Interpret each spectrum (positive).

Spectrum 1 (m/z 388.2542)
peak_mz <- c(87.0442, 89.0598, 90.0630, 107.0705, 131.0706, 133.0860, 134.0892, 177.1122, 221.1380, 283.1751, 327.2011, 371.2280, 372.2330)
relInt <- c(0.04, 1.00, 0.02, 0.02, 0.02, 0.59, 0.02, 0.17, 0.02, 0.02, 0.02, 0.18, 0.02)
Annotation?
Best structure, with high confidence: Octaethylene glycol, OCCOCCOCCOCCOCCOCCOCCOCCO (C16H34O9, [M+NH4]+). Class: Organooxygen compounds. (p = 0.91). tR 0.3 min.
Chance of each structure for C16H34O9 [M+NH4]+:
Octaethylene glycol, OCCOCCOCCOCCOCCOCCOCCOCCO: 0.91
not listed: 0.09
Peaks:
371.2280 C16H35O9+ (loss of NH3)
89.0598 C4H9O2+ (piece *CCOCCO)
87.0442 C4H7O2+

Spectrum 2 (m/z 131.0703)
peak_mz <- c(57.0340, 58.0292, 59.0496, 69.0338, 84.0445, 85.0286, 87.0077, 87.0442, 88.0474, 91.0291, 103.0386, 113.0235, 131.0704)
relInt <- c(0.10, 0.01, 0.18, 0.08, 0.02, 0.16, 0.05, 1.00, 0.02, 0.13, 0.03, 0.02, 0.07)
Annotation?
Ion formula C6H11O3+; adduct and structure open. May be an in-source fragment. (p = 0.99). tR 0.1 min.
Peaks:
131.0704 precursor
87.0442 C4H7O2+ (loss of C2H4O)
87.0077 C3H3O3+ (loss of C3H8)
85.0286 C4H5O2+ (loss of C2H6O)
69.0338 C4H5O+ (loss of C2H6O2)
59.0496 C3H7O+ (loss of C3H4O2)
57.0340 C3H5O+ (loss of C3H6O2)

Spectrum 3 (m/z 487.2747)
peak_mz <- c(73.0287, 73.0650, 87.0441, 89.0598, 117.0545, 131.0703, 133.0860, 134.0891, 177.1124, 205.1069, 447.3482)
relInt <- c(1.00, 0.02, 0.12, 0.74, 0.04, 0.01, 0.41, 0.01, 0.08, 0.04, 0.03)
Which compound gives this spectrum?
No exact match. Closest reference: undecaethylene glycol, OCCOCCOCCOCCOCCOCCOCCOCCOCCOCCOCCO ([M+H]+ 503.3062), shifted by -16.0313 (-CH4). Likely C21H42O12, observed as [M+H]+. The scaffold is a hypothesis. tR 0.1 min.
Peaks:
205.1069 C9H17O5+
131.0703 C6H11O3+
117.0545 C5H9O3+
89.0598 C4H9O2+
87.0441 C4H7O2+
73.0287 C3H5O2+

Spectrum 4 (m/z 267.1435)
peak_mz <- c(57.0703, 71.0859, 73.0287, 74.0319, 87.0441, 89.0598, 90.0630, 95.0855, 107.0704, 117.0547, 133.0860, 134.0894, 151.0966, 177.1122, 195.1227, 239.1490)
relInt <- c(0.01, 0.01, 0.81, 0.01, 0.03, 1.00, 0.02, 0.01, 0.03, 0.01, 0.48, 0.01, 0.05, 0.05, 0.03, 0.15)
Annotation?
Likely formula C11H22O7 ([M+H]+, ion C11H23O7+). Class: Carboxylic acids and derivatives. (p = 0.99). tR 0.1 min.
Chance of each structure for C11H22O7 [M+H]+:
O=COCCOCCOCCOCCOCCO (in silico): 0.22
not listed: 0.78
Peaks:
239.1490 C10H23O6+ (loss of CO)
151.0966 C6H15O4+
89.0598 C4H9O2+
73.0287 C3H5O2+

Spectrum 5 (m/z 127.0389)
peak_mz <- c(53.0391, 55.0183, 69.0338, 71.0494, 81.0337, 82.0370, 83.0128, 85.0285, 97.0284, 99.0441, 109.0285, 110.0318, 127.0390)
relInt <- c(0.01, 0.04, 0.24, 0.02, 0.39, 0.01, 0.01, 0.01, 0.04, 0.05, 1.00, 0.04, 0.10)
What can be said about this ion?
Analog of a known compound (Cc1cc(O)c(C)o1); mass difference +13.9793, +O -H2. So [M+H]+ of C6H6O3. Reads as CH2 oxidized to a carbonyl. The formula is firmer than the structure. tR 0.0 min.
Peaks:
127.0390 precursor
109.0285 C6H5O2+ (loss of H2O)
99.0441 C5H7O2+ (loss of CO)
85.0285 C4H5O2+ (loss of C2H2O)
83.0128 C4H3O2+ (loss of C2H4O)
81.0337 C5H5O+ (loss of CH2O2)
71.0494 C4H7O+ (loss of C2O2)
69.0338 C4H5O+ (loss of C2H2O2)
55.0183 C3H3O+ (loss of C3H4O2)

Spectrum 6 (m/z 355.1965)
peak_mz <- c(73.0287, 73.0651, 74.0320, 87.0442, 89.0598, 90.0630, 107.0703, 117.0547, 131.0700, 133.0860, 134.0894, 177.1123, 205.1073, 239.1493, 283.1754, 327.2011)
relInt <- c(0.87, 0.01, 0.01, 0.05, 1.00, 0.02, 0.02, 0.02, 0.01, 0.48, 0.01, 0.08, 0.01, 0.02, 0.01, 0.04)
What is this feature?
Likely formula C15H30O9 ([M+H]+, ion C15H31O9+). Class: Carboxylic acids and derivatives. (p = 0.98). tR 0.1 min.
Chance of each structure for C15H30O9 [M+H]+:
O=COCCOCCOCCOCCOCCOCCOCCO (in silico): 0.22
not listed: 0.78
Peaks:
89.0598 C4H9O2+
87.0442 C4H7O2+
73.0287 C3H5O2+

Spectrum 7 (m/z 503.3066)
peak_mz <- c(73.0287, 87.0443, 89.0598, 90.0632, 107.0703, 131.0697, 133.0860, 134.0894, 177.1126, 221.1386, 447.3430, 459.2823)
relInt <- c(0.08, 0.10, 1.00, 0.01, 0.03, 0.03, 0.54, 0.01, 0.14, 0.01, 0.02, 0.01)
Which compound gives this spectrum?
Putatively undecaethylene glycol (C22H46O12, [M+H]+): OCCOCCOCCOCCOCCOCCOCCOCCOCCOCCOCCO. Belongs to Organic oxygen compounds / Organooxygen compounds. tR 0.3 min.
Peaks:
221.1386 C10H21O5+ (piece *CCOCCOCCOCCOCCO)
131.0697 C6H11O3+
107.0703 C4H11O3+ (piece *OCCOCCO)
89.0598 C4H9O2+ (piece *CCOCCO)
87.0443 C4H7O2+

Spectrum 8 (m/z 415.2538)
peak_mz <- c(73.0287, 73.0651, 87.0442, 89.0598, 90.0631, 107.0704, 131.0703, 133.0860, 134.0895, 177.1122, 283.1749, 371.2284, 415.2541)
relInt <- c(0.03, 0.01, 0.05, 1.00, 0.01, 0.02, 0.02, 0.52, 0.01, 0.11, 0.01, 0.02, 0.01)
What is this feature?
[M+H]+ of C18H38O10. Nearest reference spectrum Nonaethylene glycol, OCCOCCOCCOCCOCCOCCOCCOCCOCCO; the fit is partial, so an isomer is as likely. Class: Organic oxygen compounds > Organooxygen compounds. tR 0.4 min.
Peaks:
415.2541 precursor
371.2284 C16H35O9+ (loss of C2H4O)
283.1749 C12H27O7+
131.0703 C6H11O3+
107.0704 C4H11O3+
89.0598 C4H9O2+
87.0442 C4H7O2+

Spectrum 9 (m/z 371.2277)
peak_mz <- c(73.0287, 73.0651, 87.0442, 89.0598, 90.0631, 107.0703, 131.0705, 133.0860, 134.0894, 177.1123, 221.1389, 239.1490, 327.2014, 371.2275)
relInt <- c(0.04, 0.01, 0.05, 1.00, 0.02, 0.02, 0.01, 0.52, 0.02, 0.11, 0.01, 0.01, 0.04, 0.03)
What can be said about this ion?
Octaethylene glycol, OCCOCCOCCOCCOCCOCCOCCOCCO or a close isomer (C16H34O9, [M+H]+). Class: Organooxygen compounds. (p = 0.93). tR 0.4 min.
Chance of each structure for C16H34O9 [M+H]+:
Octaethylene glycol, OCCOCCOCCOCCOCCOCCOCCOCCO: 0.46
not listed: 0.54
Peaks:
371.2275 precursor
327.2014 C14H31O8+ (loss of C2H4O)
89.0598 C4H9O2+
87.0442 C4H7O2+

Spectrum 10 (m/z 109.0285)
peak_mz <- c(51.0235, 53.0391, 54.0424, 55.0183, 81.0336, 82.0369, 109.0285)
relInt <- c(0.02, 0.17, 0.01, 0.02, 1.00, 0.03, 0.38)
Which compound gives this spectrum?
Ion formula C6H5O2+; adduct and structure open. (p = 1.00). tR 0.1 min.
Peaks:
109.0285 precursor
81.0336 C5H5O+ (loss of CO)
53.0391 C4H5+ (loss of C2O2)

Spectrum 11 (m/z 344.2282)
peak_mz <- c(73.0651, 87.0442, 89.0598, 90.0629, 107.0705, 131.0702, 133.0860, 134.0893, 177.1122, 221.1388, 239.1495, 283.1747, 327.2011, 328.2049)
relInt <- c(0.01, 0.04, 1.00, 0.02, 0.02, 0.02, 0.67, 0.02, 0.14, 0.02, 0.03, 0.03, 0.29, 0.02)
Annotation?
Best structure, with high confidence: heptaethylene glycol, OCCOCCOCCOCCOCCOCCOCCO (C14H30O8, [M+NH4]+). Class: Organooxygen compounds. (p = 0.96). tR 0.3 min.
Chance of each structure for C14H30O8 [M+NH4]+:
heptaethylene glycol, OCCOCCOCCOCCOCCOCCOCCO: 0.96
not listed: 0.04
Peaks:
327.2011 C14H31O8+ (loss of NH3)
89.0598 C4H9O2+ (piece *CCOCCO)
87.0442 C4H7O2+

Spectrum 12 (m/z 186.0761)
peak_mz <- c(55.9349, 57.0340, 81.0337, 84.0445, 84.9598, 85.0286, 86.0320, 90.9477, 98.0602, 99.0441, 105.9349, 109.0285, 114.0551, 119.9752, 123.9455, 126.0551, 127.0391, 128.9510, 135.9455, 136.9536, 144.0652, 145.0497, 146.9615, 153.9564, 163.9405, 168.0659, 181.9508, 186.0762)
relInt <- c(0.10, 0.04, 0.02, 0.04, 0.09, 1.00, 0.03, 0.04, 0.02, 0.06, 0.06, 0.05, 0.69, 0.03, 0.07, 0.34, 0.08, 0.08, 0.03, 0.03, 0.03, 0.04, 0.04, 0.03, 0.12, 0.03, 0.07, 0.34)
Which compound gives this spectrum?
Ion formula C8H12NO4+; adduct and structure open. (p = 0.99). tR 0.5 min.
Peaks:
186.0762 precursor
145.0497 C6H9O4+ (loss of C2H3N)
127.0391 C6H7O3+ (loss of C2H5NO)
126.0551 C6H8NO2+ (loss of C2H4O2)
114.0551 C5H8NO2+ (loss of C3H4O2)
109.0285 C6H5O2+ (loss of C2H7NO2)
99.0441 C5H7O2+ (loss of C3H5NO2)
85.0286 C4H5O2+

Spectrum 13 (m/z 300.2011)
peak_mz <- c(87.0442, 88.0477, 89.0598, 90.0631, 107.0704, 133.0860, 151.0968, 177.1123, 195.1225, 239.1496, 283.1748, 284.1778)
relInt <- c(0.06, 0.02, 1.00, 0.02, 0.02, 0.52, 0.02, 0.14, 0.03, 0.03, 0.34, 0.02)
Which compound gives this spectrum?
Best structure, with high confidence: Hexaethylene glycol, OCCOCCOCCOCCOCCOCCO (C12H26O7, [M+NH4]+). Class: Organooxygen compounds. (p = 0.95). tR 0.4 min.
Chance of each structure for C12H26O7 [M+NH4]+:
Hexaethylene glycol, OCCOCCOCCOCCOCCOCCO: 0.95
not listed: 0.05
Peaks:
283.1748 C12H27O7+ (loss of NH3)
89.0598 C4H9O2+ (piece *CCOCCO)
87.0442 C4H7O2+

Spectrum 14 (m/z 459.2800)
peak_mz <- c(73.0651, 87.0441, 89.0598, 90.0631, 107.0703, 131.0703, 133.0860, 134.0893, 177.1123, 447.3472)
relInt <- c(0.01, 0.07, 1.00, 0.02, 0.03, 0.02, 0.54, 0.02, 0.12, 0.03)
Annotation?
Best structure, with high confidence: decaethylene glycol, OCCOCCOCCOCCOCCOCCOCCOCCOCCOCCO (C20H42O11, [M+H]+). Class: Organooxygen compounds. (p = 0.92). tR 0.1 min.
Chance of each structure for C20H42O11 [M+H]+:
decaethylene glycol, OCCOCCOCCOCCOCCOCCOCCOCCOCCOCCO: 0.92
not listed: 0.08
Peaks:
89.0598 C4H9O2+ (piece *CCOCCO)
87.0441 C4H7O2+

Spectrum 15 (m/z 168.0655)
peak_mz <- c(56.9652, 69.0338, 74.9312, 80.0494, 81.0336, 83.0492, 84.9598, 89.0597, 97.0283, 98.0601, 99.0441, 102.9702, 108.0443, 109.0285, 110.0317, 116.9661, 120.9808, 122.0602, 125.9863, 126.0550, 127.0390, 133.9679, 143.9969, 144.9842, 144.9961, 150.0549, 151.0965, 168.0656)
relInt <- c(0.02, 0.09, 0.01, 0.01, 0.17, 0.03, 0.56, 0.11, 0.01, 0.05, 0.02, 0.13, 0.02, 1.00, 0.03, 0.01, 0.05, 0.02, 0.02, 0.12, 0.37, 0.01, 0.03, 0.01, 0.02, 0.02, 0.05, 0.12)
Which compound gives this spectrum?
Ion formula C8H10NO3+; adduct and structure open. (p = 0.98). tR 0.3 min.
Peaks:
168.0656 precursor
127.0390 C6H7O3+ (loss of C2H3N)
126.0550 C6H8NO2+ (loss of C2H2O)
109.0285 C6H5O2+ (loss of C2H5NO)
98.0601 C5H8NO+ (loss of C3H2O2)
81.0336 C5H5O+ (loss of C3H5NO2)
69.0338 C4H5O+ (loss of C4H5NO2)

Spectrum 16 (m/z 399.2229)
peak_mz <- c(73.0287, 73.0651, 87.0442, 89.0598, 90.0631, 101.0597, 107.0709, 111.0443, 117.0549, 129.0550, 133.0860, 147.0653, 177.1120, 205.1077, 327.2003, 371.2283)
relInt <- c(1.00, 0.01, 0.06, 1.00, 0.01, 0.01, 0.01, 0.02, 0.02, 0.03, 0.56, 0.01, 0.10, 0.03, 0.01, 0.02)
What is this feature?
Likely formula C17H34O10 ([M+H]+, ion C17H35O10+). (p = 0.93). tR 0.4 min.
Chance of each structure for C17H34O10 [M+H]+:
O=COCCOCCOCCOCCOCCOCCOCCOCCO (in silico): 0.17
O=C(O)CCOCCOCCOCCOCCOCCOCCOCCO: 0.15
not listed: 0.68
Peaks:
89.0598 C4H9O2+
87.0442 C4H7O2+
73.0287 C3H5O2+

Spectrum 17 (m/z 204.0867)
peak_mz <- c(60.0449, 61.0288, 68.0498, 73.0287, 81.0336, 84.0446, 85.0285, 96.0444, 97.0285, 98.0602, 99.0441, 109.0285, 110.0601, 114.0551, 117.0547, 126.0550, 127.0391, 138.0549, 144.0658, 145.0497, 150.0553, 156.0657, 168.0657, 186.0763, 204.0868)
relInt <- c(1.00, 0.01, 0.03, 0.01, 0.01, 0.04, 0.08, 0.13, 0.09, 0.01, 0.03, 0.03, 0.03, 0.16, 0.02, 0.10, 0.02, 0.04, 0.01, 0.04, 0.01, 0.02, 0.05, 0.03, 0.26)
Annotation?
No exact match. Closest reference: Glucosamine, NC1C(O)OC(CO)C(O)C1O ([M+H-H2O]+ 162.0761), shifted by +42.0106 (+C2H2O). Ion formula C8H14NO5+. The formula is firmer than the structure. tR 0.3 min.
Peaks:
204.0868 precursor
186.0763 C8H12NO4+ (loss of H2O)
168.0657 C8H10NO3+ (loss of 2 H2O)
156.0657 C7H10NO3+ (loss of CH4O2)
150.0553 C8H8NO2+ (loss of 3 H2O)
145.0497 C6H9O4+ (loss of C2H5NO)
144.0658 C6H10NO3+ (loss of C2H4O2)
138.0549 C7H8NO2+ (loss of CH6O3)
127.0391 C6H7O3+ (loss of C2H7NO2)
126.0550 C6H8NO2+ (loss of C2H6O3)
114.0551 C5H8NO2+ (loss of C3H6O3)
110.0601 C6H8NO+ (loss of C2H6O4)
109.0285 C6H5O2+ (loss of C2H9NO3)
99.0441 C5H7O2+
98.0602 C5H8NO+
97.0285 C5H5O2+
96.0444 C5H6NO+
85.0285 C4H5O2+
84.0446 C4H6NO+
81.0336 C5H5O+
73.0287 C3H5O2+
68.0498 C4H6N+
61.0288 C2H5O2+
60.0449 C2H6NO+

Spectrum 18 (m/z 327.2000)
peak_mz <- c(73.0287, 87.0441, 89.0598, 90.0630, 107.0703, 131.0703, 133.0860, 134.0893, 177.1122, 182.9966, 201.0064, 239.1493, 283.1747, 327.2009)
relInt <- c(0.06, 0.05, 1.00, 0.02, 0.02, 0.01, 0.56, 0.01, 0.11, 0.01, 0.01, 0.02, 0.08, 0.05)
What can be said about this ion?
Ion formula C14H31O8+; adduct and structure open. Class: Organooxygen compounds. May be an in-source fragment. (p = 1.00). tR 0.4 min.
Peaks:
327.2009 precursor
283.1747 C12H27O7+ (loss of C2H4O)
89.0598 C4H9O2+
87.0441 C4H7O2+
73.0287 C3H5O2+

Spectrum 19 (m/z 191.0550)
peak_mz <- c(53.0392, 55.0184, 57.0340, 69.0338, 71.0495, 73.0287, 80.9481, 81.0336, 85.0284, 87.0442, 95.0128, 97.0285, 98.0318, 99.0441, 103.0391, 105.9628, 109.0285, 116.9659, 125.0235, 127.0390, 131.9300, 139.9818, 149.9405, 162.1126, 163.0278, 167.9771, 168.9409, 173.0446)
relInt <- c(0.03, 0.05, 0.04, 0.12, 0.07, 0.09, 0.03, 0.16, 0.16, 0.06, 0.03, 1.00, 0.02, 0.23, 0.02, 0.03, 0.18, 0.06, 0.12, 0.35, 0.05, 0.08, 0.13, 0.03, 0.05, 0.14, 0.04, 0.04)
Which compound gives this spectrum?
Ion formula C7H11O6+; adduct and structure open. (p = 0.99). tR 0.4 min.
Peaks:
173.0446 C7H9O5+ (loss of H2O)
127.0390 C6H7O3+ (loss of CH2O2 + H2O)
125.0235 C6H5O3+ (loss of CH6O3)
109.0285 C6H5O2+ (loss of CH6O4)
99.0441 C5H7O2+ (loss of C2H4O4)
97.0285 C5H5O2+ (loss of C2H6O4)
87.0442 C4H7O2+
85.0284 C4H5O2+
81.0336 C5H5O+
73.0287 C3H5O2+
71.0495 C4H7O+
69.0338 C4H5O+
55.0184 C3H3O+

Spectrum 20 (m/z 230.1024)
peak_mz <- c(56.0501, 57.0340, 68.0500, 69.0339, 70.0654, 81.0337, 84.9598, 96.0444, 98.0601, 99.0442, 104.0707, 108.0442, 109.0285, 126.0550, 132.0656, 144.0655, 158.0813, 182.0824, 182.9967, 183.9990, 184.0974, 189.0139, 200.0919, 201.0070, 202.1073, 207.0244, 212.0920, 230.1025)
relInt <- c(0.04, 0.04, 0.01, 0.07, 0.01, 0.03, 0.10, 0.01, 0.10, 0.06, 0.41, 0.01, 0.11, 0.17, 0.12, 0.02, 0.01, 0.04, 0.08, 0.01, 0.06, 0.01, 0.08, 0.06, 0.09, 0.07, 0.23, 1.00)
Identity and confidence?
Ion formula C10H16NO5+; adduct and structure open. (p = 0.99). tR 0.5 min.
Peaks:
230.1025 precursor
212.0920 C10H14NO4+ (loss of H2O)
202.1073 C9H16NO4+ (loss of CO)
200.0919 C9H14NO4+ (loss of CH2O)
184.0974 C9H14NO3+ (loss of CH2O2)
144.0655 C6H10NO3+ (loss of C4H6O2)
132.0656 C5H10NO3+ (loss of C5H6O2)
126.0550 C6H8NO2+
109.0285 C6H5O2+
104.0707 C4H10NO2+
99.0442 C5H7O2+
98.0601 C5H8NO+
81.0337 C5H5O+
69.0339 C4H5O+
57.0340 C3H5O+
56.0501 C3H6N+

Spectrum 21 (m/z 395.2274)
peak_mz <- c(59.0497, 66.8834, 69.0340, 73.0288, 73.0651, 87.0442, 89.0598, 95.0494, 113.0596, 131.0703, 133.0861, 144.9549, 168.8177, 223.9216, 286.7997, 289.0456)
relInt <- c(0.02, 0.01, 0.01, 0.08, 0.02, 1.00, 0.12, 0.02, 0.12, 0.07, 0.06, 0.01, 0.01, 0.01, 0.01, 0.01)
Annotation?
Likely formula C18H34O9 ([M+H]+, ion C18H35O9+). (p = 0.85). tR 0.1 min.
Chance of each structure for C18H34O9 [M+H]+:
C=COCCOCCOCCOCCOCCOCCOCCOC(C)=O: 0.17
C=COCCOCCOCCOCCOCCOCCOCCC(=O)OC: 0.05
C#COCCOCCOCCOCCOCCOCCOCCOCCO: 0.04
CC(=O)OCCOCCOCCOCCOCCOCC1COC(C)(C)O1 (in silico): 0.03
not listed: 0.71
Peaks:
131.0703 C6H11O3+
113.0596 C6H9O2+
89.0598 C4H9O2+
87.0442 C4H7O2+
73.0288 C3H5O2+

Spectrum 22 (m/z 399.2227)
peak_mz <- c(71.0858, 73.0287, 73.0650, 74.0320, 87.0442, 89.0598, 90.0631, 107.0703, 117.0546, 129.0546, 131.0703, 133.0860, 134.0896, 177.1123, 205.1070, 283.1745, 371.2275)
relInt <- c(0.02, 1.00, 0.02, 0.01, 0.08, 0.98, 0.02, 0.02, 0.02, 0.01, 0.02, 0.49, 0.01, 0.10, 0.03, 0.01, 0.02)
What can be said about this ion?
Likely formula C17H34O10 ([M+H]+, ion C17H35O10+). (p = 0.93). tR 0.1 min.
Chance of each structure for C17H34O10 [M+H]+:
O=COCCOCCOCCOCCOCCOCCOCCOCCO (in silico): 0.17
O=C(O)CCOCCOCCOCCOCCOCCOCCOCCO: 0.15
not listed: 0.68
Peaks:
89.0598 C4H9O2+
87.0442 C4H7O2+
73.0287 C3H5O2+

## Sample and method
Acquired on: Q Exactive
Sample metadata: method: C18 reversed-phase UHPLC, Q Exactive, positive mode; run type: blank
Project: EMP 500 Metabolomics
MassIVE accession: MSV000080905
